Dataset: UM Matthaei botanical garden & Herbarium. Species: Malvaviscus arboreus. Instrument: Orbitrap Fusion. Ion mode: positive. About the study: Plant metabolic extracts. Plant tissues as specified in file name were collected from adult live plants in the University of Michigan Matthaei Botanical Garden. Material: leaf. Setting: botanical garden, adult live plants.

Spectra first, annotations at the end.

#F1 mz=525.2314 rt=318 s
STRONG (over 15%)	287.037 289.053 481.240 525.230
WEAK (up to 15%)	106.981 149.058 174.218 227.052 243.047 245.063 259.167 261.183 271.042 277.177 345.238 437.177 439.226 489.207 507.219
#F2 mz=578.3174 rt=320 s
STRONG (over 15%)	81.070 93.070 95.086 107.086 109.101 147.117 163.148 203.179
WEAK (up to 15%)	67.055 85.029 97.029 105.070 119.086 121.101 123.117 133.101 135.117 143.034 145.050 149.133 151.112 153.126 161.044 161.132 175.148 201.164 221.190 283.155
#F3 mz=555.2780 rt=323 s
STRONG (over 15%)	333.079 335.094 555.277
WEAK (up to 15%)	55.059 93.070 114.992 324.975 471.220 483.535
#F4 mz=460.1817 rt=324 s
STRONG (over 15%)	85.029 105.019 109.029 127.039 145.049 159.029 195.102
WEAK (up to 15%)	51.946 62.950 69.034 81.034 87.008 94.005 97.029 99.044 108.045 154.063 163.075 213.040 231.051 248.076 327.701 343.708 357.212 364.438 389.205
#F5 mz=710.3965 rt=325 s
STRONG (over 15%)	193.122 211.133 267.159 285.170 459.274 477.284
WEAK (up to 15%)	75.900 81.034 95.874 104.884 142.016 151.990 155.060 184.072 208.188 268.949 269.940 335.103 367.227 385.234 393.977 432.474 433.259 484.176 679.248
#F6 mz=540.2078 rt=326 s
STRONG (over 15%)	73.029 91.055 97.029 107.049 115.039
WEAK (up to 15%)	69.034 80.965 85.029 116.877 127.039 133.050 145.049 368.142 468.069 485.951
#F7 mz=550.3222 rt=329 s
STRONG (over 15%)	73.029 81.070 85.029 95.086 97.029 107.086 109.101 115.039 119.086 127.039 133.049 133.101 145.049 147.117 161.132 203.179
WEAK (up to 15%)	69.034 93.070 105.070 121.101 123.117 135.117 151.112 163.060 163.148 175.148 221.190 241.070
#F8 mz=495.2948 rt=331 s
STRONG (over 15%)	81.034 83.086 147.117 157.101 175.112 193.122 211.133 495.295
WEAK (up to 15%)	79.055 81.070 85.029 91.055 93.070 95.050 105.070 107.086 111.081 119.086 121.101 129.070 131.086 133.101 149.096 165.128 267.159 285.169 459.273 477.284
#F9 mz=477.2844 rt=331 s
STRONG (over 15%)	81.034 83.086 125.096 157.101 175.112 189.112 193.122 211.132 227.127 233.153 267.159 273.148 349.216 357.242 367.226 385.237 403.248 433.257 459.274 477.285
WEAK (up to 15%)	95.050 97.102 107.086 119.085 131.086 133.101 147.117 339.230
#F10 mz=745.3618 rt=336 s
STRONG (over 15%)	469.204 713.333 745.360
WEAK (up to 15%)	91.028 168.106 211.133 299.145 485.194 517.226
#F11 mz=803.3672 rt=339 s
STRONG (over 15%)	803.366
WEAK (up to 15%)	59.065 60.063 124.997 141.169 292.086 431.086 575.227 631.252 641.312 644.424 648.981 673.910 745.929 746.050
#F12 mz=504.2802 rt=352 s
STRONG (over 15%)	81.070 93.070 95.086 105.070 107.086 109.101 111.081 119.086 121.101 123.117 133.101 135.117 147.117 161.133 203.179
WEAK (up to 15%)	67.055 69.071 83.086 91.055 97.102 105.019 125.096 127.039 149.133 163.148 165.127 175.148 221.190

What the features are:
F1 (525.2314): C24H38NaO11+; most likely C24H38O11 as [M+Na]+. No structure assigned.
Fragment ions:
  245.063 = C8H14NaO7+
  259.167 = C15H24NaO2+
  261.183 = C15H26NaO2+
  287.037 = C9H12NaO9+
  289.053 = C9H14NaO9+
  481.240 = C23H38NaO9+
  507.219 = C24H36NaO10+
  525.230 = C24H38NaO11+ (precursor)
F2 (578.3174): C27H48NO12+; most likely C27H44O12 as [M+NH4]+. No structure assigned.
Fragment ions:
  81.070 = C6H9+
  85.029 = C4H5O2+
  93.070 = C7H9+
  95.086 = C7H11+
  97.029 = C5H5O2+
  105.070 = C8H9+
  107.086 = C8H11+
  109.101 = C8H13+
  119.086 = C9H11+
  121.101 = C9H13+
  123.117 = C9H15+
  133.101 = C10H13+
  135.117 = C10H15+
  147.117 = C11H15+
  149.133 = C11H17+
  161.044 = C6H9O5+
  161.132 = C12H17+
  163.148 = C12H19+
  175.148 = C13H19+
  203.179 = C15H23+
  221.190 = C15H25O+
F3 (555.2780): C26H44NaO11+; most likely C26H44O11 as [M+Na]+. No structure assigned.
Fragment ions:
  333.079 = C11H18NaO10+
  335.094 = C11H20NaO10+
  471.220 = C21H36NaO10+
  555.277 = C26H44NaO11+ (precursor)
F4 (460.1817): C20H30NO11+; most likely C20H26O11 as [M+NH4]+. No structure assigned.
Fragment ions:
  69.034 = C4H5O+
  81.034 = C5H5O+
  85.029 = C4H5O2+
  87.008 = C3H3O3+
  97.029 = C5H5O2+
  105.019 = C3H5O4+
  109.029 = C6H5O2+
  127.039 = C6H7O3+
  145.049 = C6H9O4+
  159.029 = C6H7O5+
  163.075 = C10H11O2+
  195.102 = C11H15O3+
  213.040 = C9H9O6+
  231.051 = C9H11O7+
  248.076 = C9H14NO7+
Structure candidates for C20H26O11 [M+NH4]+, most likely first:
  C=CCc1cc(OC)c(OC2OC(COC(=O)CC(=O)O)C(O)C(O)C2O)c(OC)c1 (in silico): 11%
  other: 89%
F5 (710.3965): Unassigned.
F6 (540.2078): C25H34NO12+; most likely C25H30O12 as [M+NH4]+. No structure assigned.
Fragment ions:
  69.034 = C4H5O+
  73.029 = C3H5O2+
  85.029 = C4H5O2+
  91.055 = C7H7+
  97.029 = C5H5O2+
  107.049 = C7H7O+
  115.039 = C5H7O3+
  127.039 = C6H7O3+
  133.050 = C5H9O4+
  145.049 = C6H9O4+
F7 (550.3222): Level 3: related to the [M+NH4]+ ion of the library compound, CC(O)C=CC1C(C)CC(OC2OC(COC3OCC(O)(CO)C3O)C(O)C(O)C2O)CC1(C)C, with +C2H2 (+26.0157 Da). Ion C26H48NO11+, neutral C26H44O11. The link is tentative.
Fragment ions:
  69.034 = C4H5O+
  81.070 = C6H9+
  85.029 = C4H5O2+
  93.070 = C7H9+
  95.086 = C7H11+
  97.029 = C5H5O2+
  105.070 = C8H9+
  107.086 = C8H11+
  109.101 = C8H13+
  115.039 = C5H7O3+
  119.086 = C9H11+
  121.101 = C9H13+
  123.117 = C9H15+
  127.039 = C6H7O3+
  133.049 = C5H9O4+
  133.101 = C10H13+
  135.117 = C10H15+
  145.049 = C6H9O4+
  147.117 = C11H15+
  161.132 = C12H17+
  163.060 = C6H11O5+
  163.148 = C12H19+
  175.148 = C13H19+
  203.179 = C15H23+
  221.190 = C15H25O+
F8 (495.2948): Ion formula probably C27H43O8+.
Fragment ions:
  79.055 = C6H7+
  81.034 = C5H5O+
  81.070 = C6H9+
  83.086 = C6H11+
  85.029 = C4H5O2+
  91.055 = C7H7+
  93.070 = C7H9+
  95.050 = C6H7O+
  105.070 = C8H9+
  111.081 = C7H11O+
  119.086 = C9H11+
  121.101 = C9H13+
  131.086 = C10H11+
  133.101 = C10H13+
  147.117 = C11H15+
  149.096 = C10H13O+
  157.101 = C12H13+
  175.112 = C12H15O+
  193.122 = C12H17O2+
  211.133 = C12H19O3+
  267.159 = C15H23O4+
  477.284 = C27H41O7+
  495.295 = C27H43O8+ (precursor)
F9 (477.2844): Composition C27H41O7+; not identified further.
Fragment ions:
  81.034 = C5H5O+
  83.086 = C6H11+
  95.050 = C6H7O+
  97.102 = C7H13+
  107.086 = C8H11+
  119.085 = C9H11+
  125.096 = C8H13O+
  131.086 = C10H11+
  133.101 = C10H13+
  147.117 = C11H15+
  157.101 = C12H13+
  175.112 = C12H15O+
  189.112 = C9H17O4+
  193.122 = C12H17O2+
  211.132 = C12H19O3+
  233.153 = C15H21O2+
  267.159 = C15H23O4+
  273.148 = C17H21O3+
  339.230 = C23H31O2+
  349.216 = C24H29O2+
  357.242 = C23H33O3+
  367.226 = C24H31O3+
  385.237 = C24H33O4+
  403.248 = C24H35O5+
  433.257 = C25H37O6+
  459.274 = C27H39O6+
  477.285 = C27H41O7+ (precursor)
F10 (745.3618): No annotation.
F11 (803.3672): Unknown.
F12 (504.2802): C24H42NO10+; most likely C24H38O10 as [M+NH4]+. No structure assigned.
Fragment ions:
  67.055 = C5H7+
  69.071 = C5H9+
  81.070 = C6H9+
  83.086 = C6H11+
  91.055 = C7H7+
  93.070 = C7H9+
  95.086 = C7H11+
  97.102 = C7H13+
  105.019 = C3H5O4+
  105.070 = C8H9+
  107.086 = C8H11+
  109.101 = C8H13+
  111.081 = C7H11O+
  119.086 = C9H11+
  121.101 = C9H13+
  123.117 = C9H15+
  125.096 = C8H13O+
  127.039 = C6H7O3+
  133.101 = C10H13+
  135.117 = C10H15+
  147.117 = C11H15+
  149.133 = C11H17+
  161.133 = C12H17+
  163.148 = C12H19+
  165.127 = C11H17O+
  175.148 = C13H19+
  203.179 = C15H23+
  221.190 = C15H25O+
